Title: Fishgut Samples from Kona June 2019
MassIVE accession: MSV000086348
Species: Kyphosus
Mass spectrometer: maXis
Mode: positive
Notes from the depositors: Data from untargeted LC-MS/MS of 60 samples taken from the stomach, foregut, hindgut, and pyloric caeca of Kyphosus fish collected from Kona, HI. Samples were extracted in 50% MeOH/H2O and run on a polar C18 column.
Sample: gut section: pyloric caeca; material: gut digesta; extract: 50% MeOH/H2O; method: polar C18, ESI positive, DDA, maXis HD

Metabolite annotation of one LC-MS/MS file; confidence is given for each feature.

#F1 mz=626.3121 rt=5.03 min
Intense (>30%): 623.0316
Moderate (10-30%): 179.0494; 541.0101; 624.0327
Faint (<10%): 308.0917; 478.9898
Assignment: No confident match or formula.

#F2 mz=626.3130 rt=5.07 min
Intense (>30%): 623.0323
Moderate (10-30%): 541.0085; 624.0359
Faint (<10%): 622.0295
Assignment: Not annotated.

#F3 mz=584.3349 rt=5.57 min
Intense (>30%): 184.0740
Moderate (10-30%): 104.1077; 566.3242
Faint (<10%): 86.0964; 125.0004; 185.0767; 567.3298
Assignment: Likely formula C30H50NO8P ([M+H]+, ion C30H51NO8P+). Estimated probability 0.94.
Peak assignments: 86.0964 C5H12N+; 104.1077 C5H14NO+; 125.0004 C2H6O4P+; 184.0740 C5H15NO4P+; 566.3242 C30H49NO7P+

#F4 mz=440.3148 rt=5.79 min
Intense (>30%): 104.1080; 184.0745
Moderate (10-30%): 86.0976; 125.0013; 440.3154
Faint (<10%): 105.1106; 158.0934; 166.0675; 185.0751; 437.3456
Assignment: Likely formula C21H46NO6P ([M+H]+, ion C21H47NO6P+). Likely class: Glycerophospholipids. Estimated probability 0.96.
Peak assignments: 86.0976 C5H12N+; 104.1080 C5H14NO+; 125.0013 C2H6O4P+; 184.0745 C5H15NO4P+; 440.3154 precursor

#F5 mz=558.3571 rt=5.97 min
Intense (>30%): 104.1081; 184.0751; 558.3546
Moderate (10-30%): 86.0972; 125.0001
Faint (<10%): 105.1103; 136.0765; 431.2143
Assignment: Lipid: LPC 21:4 (C29H52NO7P, [M+H]+).
Peak assignments: 86.0972 C5H12N+; 104.1081 C5H14NO+; 125.0001 C2H6O4P+; 136.0765 C8H10NO+; 184.0751 C5H15NO4P+; 558.3546 precursor

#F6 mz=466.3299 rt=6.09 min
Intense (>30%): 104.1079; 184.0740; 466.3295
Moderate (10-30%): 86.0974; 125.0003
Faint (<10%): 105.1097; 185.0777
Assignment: Likely formula C23H48NO6P ([M+H]+, ion C23H49NO6P+). Estimated probability 0.95.
Peak assignments: 86.0974 C5H12N+; 104.1079 C5H14NO+; 125.0003 C2H6O4P+; 184.0740 C5H15NO4P+; 466.3295 precursor

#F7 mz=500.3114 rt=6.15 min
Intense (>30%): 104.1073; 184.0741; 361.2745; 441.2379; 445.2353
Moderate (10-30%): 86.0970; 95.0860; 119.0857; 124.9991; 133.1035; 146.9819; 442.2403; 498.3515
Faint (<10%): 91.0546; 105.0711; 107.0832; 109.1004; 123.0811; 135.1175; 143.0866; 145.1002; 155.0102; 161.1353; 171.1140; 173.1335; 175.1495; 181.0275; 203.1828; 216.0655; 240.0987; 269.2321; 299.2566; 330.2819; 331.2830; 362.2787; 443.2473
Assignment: Ion formula probably C24H48NNaO6P+. Estimated probability 0.78.
Peak assignments: 86.0970 C5H12N+; 91.0546 C7H7+; 95.0860 C7H11+; 104.1073 C5H14NO+; 105.0711 C8H9+; 119.0857 C9H11+; 123.0811 C8H11O+; 135.1175 C10H15+; 143.0866 C11H11+; 146.9819 C2H5NaO4P+; 173.1335 C13H17+; 175.1495 C13H19+; 330.2819 C22H36NO+; 441.2379 C21H39NaO6P+

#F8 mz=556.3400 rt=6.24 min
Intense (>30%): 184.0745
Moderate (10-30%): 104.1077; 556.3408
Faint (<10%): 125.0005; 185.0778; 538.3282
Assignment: Fragments are those of a lysophosphatidylcholine. Mass fits LPC 21:5, C29H50NO7P, as [M+H]+. The chain is known only by its carbons and double bonds.
Peak assignments: 104.1077 C5H14NO+; 125.0005 C2H6O4P+; 184.0745 C5H15NO4P+; 556.3408 precursor
